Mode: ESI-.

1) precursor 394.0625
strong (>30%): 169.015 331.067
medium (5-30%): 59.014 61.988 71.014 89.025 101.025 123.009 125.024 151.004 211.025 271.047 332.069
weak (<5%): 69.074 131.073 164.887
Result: Formula only (level 4): ion C13H16NO13-; adduct uncertain. CE 27.5.
Peak formulas, by exact mass: 271.047 C11H11O8-; 211.025 C9H7O6-; 169.015 C7H5O5-; 125.024 C6H5O3-; 101.025 C4H5O3-; 89.025 C3H5O3-; 71.014 C3H3O2-; 59.014 C2H3O2-

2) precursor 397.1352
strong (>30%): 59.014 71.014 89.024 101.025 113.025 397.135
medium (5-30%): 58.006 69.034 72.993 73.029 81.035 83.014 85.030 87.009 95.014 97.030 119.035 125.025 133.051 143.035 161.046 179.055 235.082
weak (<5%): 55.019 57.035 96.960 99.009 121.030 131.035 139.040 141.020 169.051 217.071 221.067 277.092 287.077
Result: The ion is C15H25O12-. Confidence 1.00. CE 27.5.
Peak formulas, by exact mass: 397.135 C15H25O12- precursor; 235.082 C9H15O7-; 179.055 C6H11O6-; 161.046 C6H9O5-; 143.035 C6H7O4-; 133.051 C5H9O4-; 131.035 C5H7O4-; 125.025 C6H5O3-; 119.035 C4H7O4-; 113.025 C5H5O3-; 101.025 C4H5O3-; 99.009 C4H3O3-; 97.030 C5H5O2-; 95.014 C5H3O2-; 89.024 C3H5O3-; 87.009 C3H3O3-; 85.030 C4H5O2-; 83.014 C4H3O2-; 81.035 C5H5O-; 73.029 C3H5O2-; 72.993 C2HO3-; 71.014 C3H3O2-; 69.034 C4H5O-; 59.014 C2H3O2-; 55.019 C3H3O-

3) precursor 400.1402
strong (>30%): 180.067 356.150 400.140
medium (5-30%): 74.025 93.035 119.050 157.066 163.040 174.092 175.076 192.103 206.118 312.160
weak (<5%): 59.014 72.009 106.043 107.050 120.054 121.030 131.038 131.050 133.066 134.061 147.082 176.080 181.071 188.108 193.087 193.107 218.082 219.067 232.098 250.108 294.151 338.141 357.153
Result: C21H22NO7-; most likely C21H23NO7 as [M-H]-. No structure assigned. Class: Carboxylic acids and derivatives. Confidence 0.99. CE 27.5.
Peak formulas, by exact mass: 400.140 C21H22NO7- precursor; 356.150 C20H22NO5-; 312.160 C19H22NO3-; 294.151 C19H20NO2-; 250.108 C13H16NO4-; 232.098 C13H14NO3-; 219.067 C12H11O4-; 206.118 C12H16NO2-; 192.103 C11H14NO2-; 188.108 C12H14NO-; 180.067 C9H10NO3-; 175.076 C11H11O2-; 174.092 C11H12NO-; 163.040 C9H7O3-; 157.066 C11H9O-; 131.050 C9H7O-; 119.050 C8H7O-; 107.050 C7H7O-; 93.035 C6H5O-; 74.025 C2H4NO2-; 72.009 C2H2NO2-; 59.014 C2H3O2-

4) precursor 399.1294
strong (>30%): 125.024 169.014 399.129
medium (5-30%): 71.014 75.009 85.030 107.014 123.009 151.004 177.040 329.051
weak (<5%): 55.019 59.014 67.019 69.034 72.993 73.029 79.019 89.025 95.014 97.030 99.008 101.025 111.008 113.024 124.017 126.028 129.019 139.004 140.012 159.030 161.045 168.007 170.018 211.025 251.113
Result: C18H23O10-; most likely C18H24O10 as [M-H]-. No structure assigned. Confidence 0.98. CE 27.5.
Possible structures for C18H24O10 [M-H]- (probability): C=CC(C)(C)OC1OC(COC(=O)c2cc(O)c(O)c(O)c2)C(O)C(O)C1O, p=0.10; CC(C)=CCOC1OC(COC(=O)c2cc(O)c(O)c(O)c2)C(O)C(O)C1O (in silico), p=0.04; other, p=0.86
Peak formulas, by exact mass: 399.129 C18H23O10- precursor; 211.025 C9H7O6-; 177.040 C6H9O6-; 169.014 C7H5O5-; 125.024 C6H5O3-; 101.025 C4H5O3-; 85.030 C4H5O2-; 75.009 C2H3O3-; 71.014 C3H3O2-; 59.014 C2H3O2-

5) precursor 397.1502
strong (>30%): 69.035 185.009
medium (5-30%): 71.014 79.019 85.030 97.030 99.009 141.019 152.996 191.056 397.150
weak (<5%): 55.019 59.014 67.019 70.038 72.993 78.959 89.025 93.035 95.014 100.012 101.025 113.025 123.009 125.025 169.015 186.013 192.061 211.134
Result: Ion formula probably C19H25O9-. Confidence 0.80. CE 27.5.
Peak formulas, by exact mass: 397.150 C19H25O9- precursor; 191.056 C7H11O6-; 185.009 C7H5O6-; 141.019 C6H5O4-; 99.009 C4H3O3-; 97.030 C5H5O2-; 85.030 C4H5O2-; 79.019 C5H3O-; 71.014 C3H3O2-; 69.035 C4H5O-; 55.019 C3H3O-

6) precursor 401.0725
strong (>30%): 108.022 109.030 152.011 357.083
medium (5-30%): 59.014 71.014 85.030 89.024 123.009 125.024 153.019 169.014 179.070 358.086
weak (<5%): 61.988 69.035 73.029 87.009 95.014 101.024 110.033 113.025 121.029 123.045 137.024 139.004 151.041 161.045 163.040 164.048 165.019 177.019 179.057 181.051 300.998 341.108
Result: C16H17O12-; most likely C16H18O12 as [M-H]-. No structure assigned. Confidence 0.99. CE 27.5.
Possible structures for C16H18O12 [M-H]- (probability): O=C(O)CC(=O)OCC1OC(Oc2ccc(O)c(C(=O)O)c2)C(O)C(O)C1O (in silico), p=0.11; O=C(O)CC(=O)OCC1OC(Oc2ccc(O)cc2C(=O)O)C(O)C(O)C1O (in silico), p=0.03; other, p=0.86
Peak formulas, by exact mass: 357.083 C15H17O10-; 169.014 C7H5O5-; 153.019 C7H5O4-; 152.011 C7H4O4-•; 125.024 C6H5O3-; 109.030 C6H5O2-; 108.022 C6H4O2-•; 101.024 C4H5O3-; 89.024 C3H5O3-; 85.030 C4H5O2-; 73.029 C3H5O2-; 71.014 C3H3O2-; 59.014 C2H3O2-

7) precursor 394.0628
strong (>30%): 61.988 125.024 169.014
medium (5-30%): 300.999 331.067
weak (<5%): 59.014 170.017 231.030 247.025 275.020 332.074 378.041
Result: Level 4: C13H16NO13-. CE 27.5.
Peak formulas, by exact mass: 169.014 C7H5O5-; 125.024 C6H5O3-

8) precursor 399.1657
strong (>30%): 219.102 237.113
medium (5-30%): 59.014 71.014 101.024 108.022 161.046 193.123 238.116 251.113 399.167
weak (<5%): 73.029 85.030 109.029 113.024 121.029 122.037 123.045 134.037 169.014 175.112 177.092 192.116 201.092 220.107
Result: C19H27O9-; most likely C19H28O9 as [M-H]-. No structure assigned. Confidence 0.93. CE 27.5.
Possible structures for C19H28O9 [M-H]- (probability): O=C(O)CCCCCCc1cc(O)cc(OC2OC(CO)C(O)C(O)C2O)c1 (in silico), p=0.20; other, p=0.80
Peak formulas, by exact mass: 399.167 C19H27O9- precursor; 251.113 C10H19O7-; 237.113 C13H17O4-; 219.102 C13H15O3-; 193.123 C12H17O2-; 161.046 C6H9O5-; 121.029 C7H5O2-; 108.022 C6H4O2-•; 101.024 C4H5O3-; 71.014 C3H3O2-; 59.014 C2H3O2-

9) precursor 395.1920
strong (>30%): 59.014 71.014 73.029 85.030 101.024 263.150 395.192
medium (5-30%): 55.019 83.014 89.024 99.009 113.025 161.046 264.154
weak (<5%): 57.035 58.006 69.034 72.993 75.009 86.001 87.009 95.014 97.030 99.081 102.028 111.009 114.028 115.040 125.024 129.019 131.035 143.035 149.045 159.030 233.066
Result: The ion is C17H31O10-. Class: Fatty Acyls. Confidence 1.00. CE 27.5.
Peak formulas, by exact mass: 395.192 C17H31O10- precursor; 263.150 C12H23O6-; 161.046 C6H9O5-; 159.030 C6H7O5-; 113.025 C5H5O3-; 101.024 C4H5O3-; 99.009 C4H3O3-; 89.024 C3H5O3-; 85.030 C4H5O2-; 83.014 C4H3O2-; 73.029 C3H5O2-; 71.014 C3H3O2-; 59.014 C2H3O2-; 57.035 C3H5O-; 55.019 C3H3O-

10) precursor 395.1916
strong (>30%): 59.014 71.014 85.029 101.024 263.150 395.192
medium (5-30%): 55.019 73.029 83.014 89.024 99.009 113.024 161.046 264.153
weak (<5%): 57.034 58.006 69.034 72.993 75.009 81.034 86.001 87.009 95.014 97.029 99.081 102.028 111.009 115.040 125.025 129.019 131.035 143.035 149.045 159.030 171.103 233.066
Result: C17H31O10-; most likely C17H32O10 as [M-H]-. No structure assigned. Class: Fatty Acyls. Confidence 0.99. CE 27.5.
Peak formulas, by exact mass: 395.192 C17H31O10- precursor; 263.150 C12H23O6-; 161.046 C6H9O5-; 159.030 C6H7O5-; 131.035 C5H7O4-; 113.024 C5H5O3-; 101.024 C4H5O3-; 99.009 C4H3O3-; 95.014 C5H3O2-; 89.024 C3H5O3-; 85.029 C4H5O2-; 83.014 C4H3O2-; 73.029 C3H5O2-; 71.014 C3H3O2-; 59.014 C2H3O2-; 55.019 C3H3O-

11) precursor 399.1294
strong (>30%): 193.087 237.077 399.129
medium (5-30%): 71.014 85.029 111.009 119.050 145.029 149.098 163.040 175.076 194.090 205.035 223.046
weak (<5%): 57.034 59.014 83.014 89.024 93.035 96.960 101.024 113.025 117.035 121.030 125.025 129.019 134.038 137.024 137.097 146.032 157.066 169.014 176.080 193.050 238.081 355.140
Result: C18H23O10-; most likely C18H24O10 as [M-H]-. No structure assigned. Confidence 0.93. CE 27.5.
Peak formulas, by exact mass: 399.129 C18H23O10- precursor; 237.077 C12H13O5-; 223.046 C7H11O8-; 205.035 C7H9O7-; 193.087 C11H13O3-; 175.076 C11H11O2-; 163.040 C9H7O3-; 149.098 C10H13O-; 145.029 C9H5O2-; 129.019 C5H5O4-; 119.050 C8H7O-; 117.035 C8H5O-; 111.009 C5H3O3-; 85.029 C4H5O2-; 71.014 C3H3O2-; 59.014 C2H3O2-

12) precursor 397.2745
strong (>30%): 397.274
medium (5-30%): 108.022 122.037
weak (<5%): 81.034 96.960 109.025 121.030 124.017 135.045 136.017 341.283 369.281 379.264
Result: C26H37O3-; most likely C26H38O3 as [M-H]-. No structure assigned. Class: Phenols. Confidence 0.97. CE 27.5.
Peak formulas, by exact mass: 397.274 C26H37O3- precursor; 369.281 C25H37O2-; 136.017 C7H4O3-•; 135.045 C8H7O2-; 122.037 C7H6O2-•; 121.030 C7H5O2-; 108.022 C6H4O2-•

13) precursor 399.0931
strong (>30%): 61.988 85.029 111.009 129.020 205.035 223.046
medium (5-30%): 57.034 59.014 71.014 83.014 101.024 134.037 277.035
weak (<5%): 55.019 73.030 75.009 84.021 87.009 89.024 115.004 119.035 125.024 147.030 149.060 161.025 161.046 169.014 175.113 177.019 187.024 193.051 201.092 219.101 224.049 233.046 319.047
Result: The ion is C17H19O11-. Confidence 1.00. CE 27.5.
Peak formulas, by exact mass: 277.035 C13H9O7-; 223.046 C7H11O8-; 205.035 C7H9O7-; 193.051 C10H9O4-; 134.037 C8H6O2-•; 129.020 C5H5O4-; 125.024 C6H5O3-; 111.009 C5H3O3-; 101.024 C4H5O3-; 89.024 C3H5O3-; 85.029 C4H5O2-; 83.014 C4H3O2-; 75.009 C2H3O3-; 71.014 C3H3O2-; 59.014 C2H3O2-; 57.034 C3H5O-

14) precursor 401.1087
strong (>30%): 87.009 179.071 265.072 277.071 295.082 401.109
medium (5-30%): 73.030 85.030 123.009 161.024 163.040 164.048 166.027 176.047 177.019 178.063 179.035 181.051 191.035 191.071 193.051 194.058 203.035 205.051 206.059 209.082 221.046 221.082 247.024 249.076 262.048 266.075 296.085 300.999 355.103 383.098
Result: The ion is C17H21O11-. Confidence 0.98. CE 27.5.
Peak formulas, by exact mass: 401.109 C17H21O11- precursor; 383.098 C17H19O10-; 355.103 C16H19O9-; 295.082 C14H15O7-; 277.071 C14H13O6-; 265.072 C13H13O6-; 262.048 C13H10O6-•; 249.076 C13H13O5-; 221.082 C12H13O4-; 221.046 C11H9O5-; 209.082 C11H13O4-; 205.051 C11H9O4-; 203.035 C11H7O4-; 194.058 C10H10O4-•; 193.051 C10H9O4-; 191.071 C11H11O3-; 191.035 C10H7O4-; 181.051 C9H9O4-; 179.071 C10H11O3-; 179.035 C9H7O4-; 178.063 C10H10O3-•; 177.019 C9H5O4-; 176.047 C10H8O3-•; 166.027 C8H6O4-•; 164.048 C9H8O3-•; 163.040 C9H7O3-; 161.024 C9H5O3-; 87.009 C3H3O3-; 85.030 C4H5O2-; 73.030 C3H5O2-

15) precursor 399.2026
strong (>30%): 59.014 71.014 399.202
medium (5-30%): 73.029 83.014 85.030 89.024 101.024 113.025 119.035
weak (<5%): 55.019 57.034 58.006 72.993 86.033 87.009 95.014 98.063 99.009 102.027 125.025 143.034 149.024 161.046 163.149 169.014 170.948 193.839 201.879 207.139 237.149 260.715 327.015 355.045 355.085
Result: C20H31O8-; most likely C20H32O8 as [M-H]-. No structure assigned. Confidence 0.99. CE 27.5.
Peak formulas, by exact mass: 399.202 C20H31O8- precursor; 237.149 C14H21O3-; 149.024 C8H5O3-; 119.035 C4H7O4-; 113.025 C5H5O3-; 101.024 C4H5O3-; 99.009 C4H3O3-; 95.014 C5H3O2-; 89.024 C3H5O3-; 85.030 C4H5O2-; 83.014 C4H3O2-; 73.029 C3H5O2-; 72.993 C2HO3-; 71.014 C3H3O2-; 59.014 C2H3O2-; 57.034 C3H5O-; 55.019 C3H3O-

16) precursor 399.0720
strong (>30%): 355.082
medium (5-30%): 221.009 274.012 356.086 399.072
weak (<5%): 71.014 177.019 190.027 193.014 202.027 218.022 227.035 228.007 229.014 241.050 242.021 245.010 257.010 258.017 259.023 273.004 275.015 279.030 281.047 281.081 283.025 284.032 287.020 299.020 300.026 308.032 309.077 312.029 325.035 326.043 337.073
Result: C20H15O9-; most likely C20H16O9 as [M-H]-. No structure assigned. Confidence 0.99. CE 27.5.
Peak formulas, by exact mass: 399.072 C20H15O9- precursor; 355.082 C19H15O7-; 337.073 C19H13O6-

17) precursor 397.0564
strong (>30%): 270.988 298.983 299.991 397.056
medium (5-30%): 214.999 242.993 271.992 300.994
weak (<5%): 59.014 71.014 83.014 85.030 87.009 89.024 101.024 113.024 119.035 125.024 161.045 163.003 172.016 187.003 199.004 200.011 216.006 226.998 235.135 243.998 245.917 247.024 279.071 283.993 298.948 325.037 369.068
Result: Ion C20H13O9-; neutral C20H14O9, RDBE 14; structure open. CE 27.5.
Peak formulas, by exact mass: 397.056 C20H13O9- precursor; 71.014 C3H3O2-; 59.014 C2H3O2-

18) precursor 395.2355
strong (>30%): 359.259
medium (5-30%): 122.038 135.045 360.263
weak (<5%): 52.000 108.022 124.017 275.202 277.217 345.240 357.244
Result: C23H36ClO3-; most likely C23H36O3 as [M+Cl]-. No structure assigned. Confidence 0.91. CE 27.5.
Peak formulas, by exact mass: 359.259 C23H35O3-; 135.045 C8H7O2-; 122.038 C7H6O2-•

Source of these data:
Organism listed for the study: Toxicodendron succedaneum
Instrument: Q Exactive
Title: Reference metabolome of Toxicodendron succedaneum, several tissues, redundant spectra removed
